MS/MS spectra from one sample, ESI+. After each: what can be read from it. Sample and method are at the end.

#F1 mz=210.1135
• 162.0561 → 999 C9H8NO2+ (C2H8O lost)
• 96.0454 → 498 C5H6NO+
• 144.0458 → 388 C9H6NO+ (C2H10O2 lost)
• 134.0609 → 259 C8H8NO+ (C3H8O2 lost)
• 116.0499 → 184 C8H6N+ (C3H10O3 lost)
• 163.0596 → 145
• 210.1107 → 130
• 148.0400 → 110 C8H6NO2+ (C3H10O lost)
• 117.0542 → 57
• 145.0485 → 47
Result: Ion formula C11H16NO3+; adduct and structure open. Confidence 0.99. RT = 1.8 min

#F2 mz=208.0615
• 162.0556 → 999 C9H8NO2+ (CH2O2 lost)
• 144.0452 → 406 C9H6NO+ (CH2O2 + H2O lost)
• 116.0502 → 211
• 134.0607 → 182 C8H8NO+ (C2H2O3 lost)
• 96.0452 → 173
• 148.0400 → 88 C8H6NO2+ (C2H4O2 lost)
• 163.0594 → 86
• 145.0487 → 41
• 147.0918 → 36
Result: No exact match. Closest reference: 2-oxo-1,2,3,4-tetrahydroquinoline-4-carboxylic acid, O=C1CC(C(=O)O)c2ccccc2N1 ([M+H]+ 192.0655), shifted by +15.9949 (+O). (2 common, 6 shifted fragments) Ion C10H10NO4+, neutral C10H9NO4. Probably an extra oxygen (hydroxylated or oxidized form); the site is not known. The scaffold is a hypothesis. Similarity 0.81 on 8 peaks. RT = 1.8 min

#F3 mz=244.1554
• 85.0289 → 999 C4H5O2+
• 135.1010 → 132
• 185.0818 → 126 C9H13O4+ (C3H9N lost)
• 144.1016 → 77
• 144.0818 → 70 C10H10N+
• 101.0608 → 50 C5H9O2+
• 83.0500 → 49 C5H7O+
• 134.0977 → 40 C9H12N+
• 244.1530 → 33 C12H22NO4+ (precursor)
Result: Lipid: CAR 5:1 (C12H21NO4, [M+H]+). RT = 1.8 min

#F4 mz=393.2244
• 216.1236 → 999 C10H18NO4+
• 309.1808 → 937 C16H25N2O4+ (CH8O4 lost)
• 150.0928 → 500 C9H12NO+
• 198.1126 → 362 C10H16NO3+
• 199.0616 → 338 C9H11O5+
• 140.0482 → 323 C7H8O3+•
• 357.2042 → 282 C17H29N2O6+ (2 H2O lost)
• 339.1916 → 254 C17H27N2O5+ (3 H2O lost)
• 182.1190 → 204 C10H16NO2+
• 181.0492 → 191
Result: C17H33N2O8+; most likely C17H32N2O8 as [M+H]+. No structure assigned. Confidence 0.93. RT = 1.9 min

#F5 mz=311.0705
• 180.0123 → 999 C8H6NO2S+
• 181.0157 → 111
• 206.0275 → 107 C10H8NO2S+
• 148.0398 → 70 C8H6NO2+
• 162.0225 → 65 C5H8NO3S+
• 178.0320 → 61
• 182.0075 → 50
• 152.0174 → 48 C7H6NOS+
• 149.0459 → 32
• 130.0514 → 30
Result: C13H15N2O5S+; most likely C13H14N2O5S as [M+H]+. No structure assigned. Confidence 0.99. RT = 1.9 min

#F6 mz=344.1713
• 144.0667 → 999 C6H10NO3+
• 298.1650 → 503 C15H24NO5+ (CH2O2 lost)
• 216.1406 → 464 C14H18NO+
• 148.0399 → 293 C8H6NO2+
• 244.1345 → 265 C15H18NO2+
• 280.1518 → 219
• 344.1674 → 215
• 262.1458 → 202 C15H20NO3+ (CH6O4 lost)
• 168.0648 → 187
• 88.0397 → 175 C3H6NO2+
Result: Ion formula probably C16H26NO7+. Confidence 0.80. RT = 2.2 min

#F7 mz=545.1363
• 130.0506 → 999 C5H8NO3+
• 199.0728 → 260 C8H11N2O4+
• 177.0334 → 232 C5H9N2O3S+
• 317.1148 → 217
• 298.0533 → 194
• 289.0319 → 188
• 188.0725 → 147 C11H10NO2+
• 178.0005 → 135 C5H8NO2S2+
• 223.0219 → 118
• 248.0928 → 117 C13H14NO4+
Result: C21H29N4O9S2+; most likely C21H28N4O9S2 as [M+H]+. No structure assigned. Likely class: Carboxylic acids and derivatives. Confidence 0.99. RT = 2.2 min.
Chance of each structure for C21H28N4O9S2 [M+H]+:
NC(CSSCC(NC(=O)CCC(NC(=O)Cc1ccccc1)C(=O)O)C(=O)NCC(=O)O)C(=O)O (in silico) (0.20)
something else (0.80)

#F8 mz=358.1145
• 140.0713 → 999 C7H10NO2+
• 182.0818 → 179 C9H12NO3+
• 183.1486 → 117
• 123.0446 → 84 C7H7O2+
• 163.0397 → 70 C9H7O3+
• 122.0598 → 70 C7H8NO+
• 163.0758 → 56 C10H11O2+
• 114.0678 → 55
• 138.0523 → 39
• 141.0753 → 36
Result: C15H20NO9+; most likely C15H19NO9 as [M+H]+. No structure assigned. Likely class: Organooxygen compounds. Confidence 0.96. RT = 2.2 min.
Chance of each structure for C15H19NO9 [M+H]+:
COc1ccc(NC(C)=O)c(OC2OC(C(=O)O)C(O)C(O)C2O)c1 (in silico) (0.14)
CC(=O)Nc1cc(O)c(C)cc1OC1OC(C(=O)O)C(O)C(O)C1O (0.04)
something else (0.82)

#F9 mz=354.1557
• 151.0399 → 999 C8H7O3+
• 354.1554 → 109 C17H24NO7+ (precursor)
• 152.0432 → 102
• 152.0716 → 72 C8H10NO2+
• 254.1026 → 43 C12H16NO5+
• 144.1026 → 39
Result: Ion formula C17H24NO7+; adduct and structure open. Confidence 0.98. RT = 2.3 min

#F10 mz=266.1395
• 85.0290 → 999 C4H5O2+
• 105.0344 → 320 C7H5O+
• 207.0660 → 120 C11H11O4+ (C3H9N lost)
• 130.0513 → 100 C5H8NO3+
• 144.1030 → 82 C7H14NO2+
• 266.1394 → 63 C14H20NO4+ (precursor)
• 91.0550 → 58 C7H7+
• 86.0325 → 43
• 159.0645 → 42
• 84.0456 → 41 C4H6NO+
Result: Ion formula C14H20NO4+; adduct and structure open. Confidence 1.00. RT = 2.4 min.
Chance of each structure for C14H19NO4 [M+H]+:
Benzoyl-carnitine, C[N+](C)(C)CC(CC(=O)[O-])OC(=O)c1ccccc1 (0.30)
something else (0.70)

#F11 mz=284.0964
• 220.0974 → 999 C12H14NO3+ (CH4OS lost)
• 174.0921 → 996 C11H12NO+
• 91.0551 → 421 C7H7+
• 144.0818 → 297 C10H10N+
• 166.0544 → 143 C5H12NO3S+
• 175.0953 → 125
• 149.0272 → 119 C5H9O3S+
• 221.1018 → 94
• 102.0559 → 77 C4H8NO2+
• 74.0253 → 55
Result: C13H18NO4S+; most likely C13H17NO4S as [M+H]+. No structure assigned. Likely class: Carboxylic acids and derivatives. Confidence 0.99. RT = 2.4 min.
Chance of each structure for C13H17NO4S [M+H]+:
4-methylsulfinyl-2-[(2-phenylacetyl)amino]butanoic acid, CS(=O)CCC(NC(=O)Cc1ccccc1)C(=O)O (in silico) (0.21)
something else (0.79)

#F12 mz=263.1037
• 158.0611 → 999 C10H8NO+
• 157.0768 → 975 C10H9N2+
• 175.0876 → 855 C10H11N2O+ (C3H4O3 lost)
• 130.0657 → 758 C9H8N+
• 132.0449 → 475
• 120.0814 → 213 C8H10N+
• 159.0638 → 107
• 221.0927 → 84
• 176.0898 → 69
• 131.0692 → 65
Result: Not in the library, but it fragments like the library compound (CC(=O)NC(Cc1c[nH]c2ccccc(=O)c12)C(=O)O) offset by -12.0000 = -C. (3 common, 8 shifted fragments) Formula C13H14N2O4, [M+H]+. Treat the relationship as a lead only. RT = 2.5 min

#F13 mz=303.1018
• 172.0432 → 999 C7H10NO2S+
• 215.0855 → 236 C9H15N2O2S+ (C3H4O3 lost)
• 101.0428 → 182 C5H9S+
• 170.0644 → 176 C8H12NOS+
• 198.0585 → 159 C9H12NO2S+
• 197.0751 → 143 C9H13N2OS+
• 140.0715 → 126 C7H10NO2+
• 173.0452 → 88
• 85.0291 → 66 C4H5O2+
• 127.0582 → 63 C7H11S+
Result: C12H19N2O5S+; most likely C12H18N2O5S as [M+H]+. No structure assigned. Confidence 0.93. RT = 2.5 min

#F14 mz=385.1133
• 149.0604 → 999 C9H9O2+
• 209.0815 → 368 C11H13O4+
• 131.0497 → 307 C9H7O+
• 177.0550 → 169 C10H9O3+
• 191.0724 → 157
• 163.0763 → 126 C10H11O2+
• 123.0443 → 118 C7H7O2+
• 147.0445 → 100 C9H7O2+
• 150.0626 → 91
• 145.0636 → 49
Result: Ion formula C17H21O10+; adduct and structure open. Confidence 0.99. RT = 2.5 min

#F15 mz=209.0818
• 131.0499 → 999 C9H7O+ (C2H6O3 lost)
• 103.0545 → 935 C8H7+
• 123.0445 → 461 C7H7O2+ (C4H6O2 lost)
• 149.0605 → 278 C9H9O2+ (C2H4O2 lost)
• 132.0504 → 98
• 147.0447 → 94 C9H7O2+ (C2H6O2 lost)
• 104.0574 → 80
• 117.0695 → 73
• 145.0684 → 54
• 165.1011 → 53
Result: Ion formula C11H13O4+; adduct and structure open. Confidence 1.00. Co-elutes with F14, which gives this ion as a fragment: possibly formed in the source. RT = 2.5 min

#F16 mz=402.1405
• 149.0606 → 999 C9H9O2+
• 209.0816 → 455 C11H13O4+
• 191.0711 → 174 C11H11O3+
• 123.0446 → 149 C7H7O2+
• 131.0502 → 126 C9H7O+
• 147.0450 → 106 C9H7O2+
• 150.0641 → 84
• 210.0854 → 51
• 163.0762 → 49 C10H11O2+
• 196.1314 → 41
Result: C17H24NO10+; most likely C17H20O10 as [M+NH4]+. No structure assigned. Confidence 0.99. RT = 2.5 min.
Chance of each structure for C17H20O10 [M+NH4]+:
O=C1CCC(Cc2ccc(O)c(OC3OC(C(=O)O)C(O)C(O)C3O)c2)O1 (0.18)
O=C1CCC(Cc2ccc(OC3OC(C(=O)O)C(O)C(O)C3O)c(O)c2)O1 (0.10)
something else (0.72)

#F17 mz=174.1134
• 86.0974 → 999 C5H12N+ (C3H4O3 lost)
• 130.0656 → 307
• 69.0711 → 115 C5H9+
• 87.1023 → 71
• 131.0874 → 64
• 103.0533 → 62
• 132.1017 → 59 C6H14NO2+ (C2H2O lost)
• 117.0613 → 47
• 133.1031 → 44
• 158.1114 → 44
Result: C8H16NO3+; most likely C8H15NO3 as [M+H]+. No structure assigned. Confidence 0.99. RT = 2.6 min.
Chance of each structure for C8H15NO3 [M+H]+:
N-acetyl-l-leucine, CC(=O)NC(CC(C)C)C(=O)O (0.49)
N-Acetyl-allo-isoleucine, CCC(C)C(NC(C)=O)C(=O)O (0.18)
N-acetyl-d-norleucine, CCCCC(NC(C)=O)C(=O)O (0.09)
something else (0.24)

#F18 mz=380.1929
• 157.1232 → 999 C9H17O2+
• 115.0759 → 165 C6H11O2+
• 158.1269 → 106
• 111.1170 → 70 C8H15+
• 101.0603 → 39
Result: Best formula C16H26O9 as [M+NH4]+; not identified further. RT = 2.7 min

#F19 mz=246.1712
• 130.0499 → 999 C5H8NO3+
• 84.0454 → 407 C4H6NO+
• 180.1363 → 127
• 192.1402 → 113 C12H18NO+ (3 H2O lost)
• 210.1479 → 112
• 83.0614 → 111
• 133.1018 → 104 C10H13+
• 86.0983 → 96
• 105.0709 → 94 C8H9+
• 116.1078 → 83 C6H14NO+
Result: Ion formula C12H24NO4+; adduct and structure open. Confidence 0.97. RT = 2.7 min

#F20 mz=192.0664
• 146.0606 → 999 C9H8NO+ (CH2O2 lost)
• 128.0504 → 821 C9H6N+ (CH2O2 + H2O lost)
• 132.0452 → 168 C8H6NO+ (C2H4O2 lost)
• 118.0657 → 101 C8H8N+ (C2H2O3 lost)
• 129.0545 → 96
• 147.0641 → 77
• 91.0551 → 63 C7H7+
• 104.0519 → 49
• 107.0485 → 46
• 148.0652 → 36
Result: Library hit: (2-oxo-2,3-dihydro-1H-indol-3-yl)acetic acid; C10H9NO3; [M+H]+; O=C(O)CC1C(O)=Nc2ccccc21. Could also be 2-oxo-1,2,3,4-tetrahydroquinoline-4-carboxylic acid (O=C1CC(C(=O)O)c2ccccc2N1). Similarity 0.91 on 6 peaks. RT = 2.7 min

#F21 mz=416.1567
• 163.0762 → 999 C10H11O2+
• 223.0972 → 655 C12H15O4+
• 131.0498 → 376 C9H7O+
• 205.0872 → 211 C12H13O3+
• 137.0605 → 159 C8H9O2+
• 207.1387 → 149 C13H19O2+
• 95.0856 → 106 C7H11+
• 149.0977 → 102 C10H13O+
• 123.0808 → 100 C8H11O+
• 224.0991 → 95
Result: C18H26NO10+; most likely C18H22O10 as [M+NH4]+. No structure assigned. Confidence 0.94. RT = 2.7 min.
Chance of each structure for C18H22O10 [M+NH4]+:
COc1cc(CC2CCC(=O)O2)ccc1OC1OC(C(=O)O)C(O)C(O)C1O (0.25)
COc1ccc(CC2CCC(=O)O2)cc1OC1OC(C(=O)O)C(O)C(O)C1O (0.07)
something else (0.68)

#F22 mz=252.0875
• 145.0292 → 999 C9H5O2+
• 177.0554 → 546 C10H9O3+ (C2H5NO2 lost)
• 117.0342 → 476 C8H5O+
• 149.0606 → 329 C9H9O2+
• 89.0402 → 93
• 146.0322 → 88
• 134.0371 → 74
• 178.0583 → 65
• 105.0340 → 53 C7H5O+
• 148.1126 → 39
Result: Ion formula C12H14NO5+; adduct and structure open. Confidence 0.99. RT = 2.7 min

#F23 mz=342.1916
• 85.0293 → 999 C4H5O2+
• 135.0812 → 614 C9H11O+
• 342.1913 → 545 C17H28NO6+ (precursor)
• 237.1133 → 533 C13H17O4+
• 107.0861 → 394 C8H11+
• 283.1170 → 375
• 164.0728 → 334
• 153.0921 → 324 C9H13O2+
• 133.0653 → 274 C9H9O+
• 265.1055 → 246
Result: acylcarnitine; CAR 10:3;O2; C17H27NO6; [M+H]+. RT = 2.8 min

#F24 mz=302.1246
• 141.0190 → 999 C6H5O4+
• 113.0242 → 414 C5H5O3+
• 109.0656 → 308 C7H9O+
• 85.0296 → 300 C4H5O2+
• 95.0137 → 231 C5H3O2+
• 159.0300 → 201 C6H7O5+
• 185.0601 → 169 C12H9O2+
• 81.0708 → 127
• 99.0810 → 115
• 173.0610 → 96 C11H9O2+
Result: Formula C13H16O7, ion [M+NH4]+. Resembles P-cresol glucuronide (OC1C(Oc2ccc(C)cc2)OC(C(=O)O)C(O)C1O) but not peak for peak; possibly an isomer. RT = 2.8 min

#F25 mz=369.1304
• 130.0658 → 999 C9H8N+
• 176.0713 → 585 C10H10NO2+
• 170.0613 → 104 C11H8NO+
• 131.0693 → 98
• 177.0750 → 51
• 184.0763 → 43 C12H10NO+
• 196.0759 → 42 C13H10NO+
• 270.0768 → 39
• 213.0788 → 33
• 241.0742 → 33
Result: C16H21N2O8+; most likely C16H17NO8 as [M+NH4]+. No structure assigned. Confidence 0.97. RT = 2.9 min.
Chance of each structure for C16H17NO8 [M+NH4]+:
O=C(O)Cc1cn(C2OC(C(=O)O)C(O)C(O)C2O)c2ccccc12 (in silico) (0.13)
Indolylacetylglucuronide, O=C(Cc1c[nH]c2ccccc12)OC1OC(C(=O)O)C(O)C(O)C1O (0.05)
something else (0.82)

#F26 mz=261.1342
• 161.0970 → 999 C11H13O+
• 119.0859 → 956 C9H11+
• 165.0913 → 809 C10H13O2+ (C2H8O4 lost)
• 125.0610 → 596 C7H9O2+
• 133.1017 → 596 C10H13+
• 147.0813 → 513 C10H11O+
• 137.0969 → 506 C9H13O+
• 91.0547 → 411 C7H7+
• 105.0708 → 331 C8H9+
• 189.0901 → 272
Result: C12H21O6+; most likely C12H20O6 as [M+H]+. No structure assigned. Confidence 0.96. RT = 3.0 min

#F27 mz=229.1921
• 86.0971 → 999 C5H12N+
• 159.1505 → 454 C8H19N2O+ (C4H6O lost)
• 142.1228 → 407 C8H16NO+ (C4H9NO lost)
• 173.1666 → 263 C9H21N2O+ (C3H4O lost)
• 156.1392 → 251 C9H18NO+ (C3H7NO lost)
• 105.0716 → 168
• 107.0876 → 129
• 131.0841 → 124
• 133.1011 → 116 C10H13+ (C2H12N2O2 lost)
• 103.0556 → 107 C8H7+
Result: C12H25N2O2+; most likely C12H24N2O2 as [M+H]+. No structure assigned. Confidence 0.93. RT = 3.1 min.
Chance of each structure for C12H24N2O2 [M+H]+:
N-[5-(propanoylamino)pentyl]butanamide, CCCC(=O)NCCCCCNC(=O)CC (0.30)
something else (0.70)

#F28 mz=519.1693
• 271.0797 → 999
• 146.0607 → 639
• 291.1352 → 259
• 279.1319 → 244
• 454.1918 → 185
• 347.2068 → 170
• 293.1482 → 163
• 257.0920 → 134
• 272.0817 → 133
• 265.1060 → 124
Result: No confident match or formula. RT = 3.2 min

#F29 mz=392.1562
• 163.0760 → 999 C10H11O2+
• 137.0971 → 496 C9H13O+
• 119.0864 → 341 C9H11+
• 183.1029 → 222 C10H15O3+
• 181.0870 → 213 C10H13O3+
• 135.0810 → 154 C9H11O+
• 201.1131 → 111 C10H17O4+
• 164.0788 → 104
• 235.1224 → 99
• 165.0923 → 97 C10H13O2+
Result: C16H26NO10+; most likely C16H22O10 as [M+NH4]+. No structure assigned. Confidence 0.97. RT = 3.3 min

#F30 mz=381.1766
• 169.1230 → 999 C10H17O2+
• 141.1280 → 581 C9H17O+
• 123.1176 → 575 C9H15+
• 151.1123 → 524 C10H15O+
• 141.0183 → 214 C6H5O4+
• 133.1018 → 209 C10H13+
• 109.1016 → 186 C8H13+
• 153.1281 → 173 C10H17O+
• 135.1168 → 150 C10H15+
• 107.0867 → 145 C8H11+
Result: C16H29O10+; most likely C16H28O10 as [M+H]+. No structure assigned. Confidence 0.94. RT = 3.3 min

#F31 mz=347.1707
• 133.1017 → 999 C10H13+
• 159.1175 → 943 C12H15+
• 147.1172 → 859 C11H15+
• 145.1019 → 815 C11H13+
• 107.0861 → 779 C8H11+
• 141.0187 → 749 C6H5O4+
• 105.0703 → 671 C8H9+
• 135.1173 → 660 C10H15+
• 93.0710 → 553 C7H9+
• 121.1016 → 516 C9H13+
Result: Ion formula C16H27O8+; adduct and structure open. Confidence 0.93. RT = 3.4 min

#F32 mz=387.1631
• 211.1312 → 999 C10H20NaO3+
• 387.1637 → 363 C16H28NaO9+ (precursor)
• 212.1335 → 100
• 177.0918 → 72 C11H13O2+
• 149.0606 → 61 C9H9O2+
• 209.1151 → 46 C10H18NaO3+
• 121.1016 → 43 C9H13+
• 149.0966 → 40
• 253.1428 → 39
• 133.0647 → 37
Result: C16H28NaO9+; most likely C16H28O9 as [M+Na]+. No structure assigned. Confidence 0.93. RT = 3.4 min

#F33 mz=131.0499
• 103.0549 → 999 C8H7+ (CO lost)
• 77.0393 → 715 C6H5+ (C3H2O lost)
• 105.0442 → 152
• 102.0461 → 110 C8H6+•
• 95.0504 → 76
• 104.0576 → 52
• 128.0608 → 47
• 131.0505 → 41 C9H7O+ (precursor)
Result: Ion formula C9H7O+; adduct and structure open. Confidence 1.00. RT = 3.4 min

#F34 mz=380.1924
• 133.1018 → 999 C10H13+
• 151.1124 → 965 C10H15O+
• 167.1075 → 872 C10H15O2+
• 109.1019 → 639 C8H13+
• 123.1173 → 485 C9H15+
• 169.1225 → 329 C10H17O2+
• 141.0188 → 294 C6H5O4+
• 107.0865 → 284 C8H11+
• 139.1122 → 269 C9H15O+
• 105.0705 → 178 C8H9+
Result: C16H30NO9+; most likely C16H26O9 as [M+NH4]+. No structure assigned. Confidence 0.92. RT = 3.5 min

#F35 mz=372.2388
• 372.2383 → 999 C19H34NO6+ (precursor)
• 133.1010 → 372 C10H13+
• 151.1128 → 307 C10H15O+
• 161.0607 → 280 C10H9O2+
• 199.0958 → 265
• 85.0293 → 252 C4H5O2+
• 197.1159 → 239
• 123.1165 → 232
• 107.0855 → 217 C8H11+
• 145.1029 → 200 C11H13+
Result: acylcarnitine; CAR 12:2;O2; C19H33NO6; [M+H]+. RT = 3.5 min

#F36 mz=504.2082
• 197.0818 → 999 C10H13O4+
• 293.1385 → 116 C16H21O5+
• 198.0851 → 112
• 235.1714 → 68 C15H23O2+
• 153.0545 → 61 C8H9O3+
• 233.1554 → 46 C15H21O2+
• 261.1143 → 44 C15H17O4+
• 303.1303 → 44 C10H23O10+
• 287.1179 → 41
• 269.1079 → 36
Result: C22H34NO12+; most likely C22H30O12 as [M+NH4]+. No structure assigned. Confidence 0.96. RT = 3.6 min

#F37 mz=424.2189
• 149.1333 → 999 C11H17+
• 188.0116 → 407
• 195.1386 → 259 C12H19O2+
• 167.1439 → 221 C11H19O+
• 141.0188 → 167 C6H5O4+
• 177.1283 → 161 C12H17O+
• 190.0083 → 137
• 150.1366 → 114
• 135.1173 → 106 C10H15+
• 107.0858 → 105 C8H11+
Result: C18H34NO10+; most likely C18H30O10 as [M+NH4]+. No structure assigned. Confidence 0.95. RT = 3.6 min

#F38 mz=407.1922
• 135.1172 → 999 C10H15+
• 149.1330 → 534 C11H17+
• 195.1385 → 472 C12H19O2+
• 177.1288 → 250 C12H17O+
• 133.1016 → 222 C10H13+
• 93.0702 → 198 C7H9+
• 141.0191 → 176 C6H5O4+
• 188.0119 → 141
• 125.0605 → 130 C7H9O2+
• 136.1210 → 118
Result: C18H31O10+; most likely C18H30O10 as [M+H]+. No structure assigned. Confidence 0.89. RT = 3.7 min

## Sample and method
Sample origin: Homo sapiens
Acquired on: maXis
Method: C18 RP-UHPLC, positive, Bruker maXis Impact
Clinical group: pregnant
Material: urine
Treatment: before probiotic supplement
Title: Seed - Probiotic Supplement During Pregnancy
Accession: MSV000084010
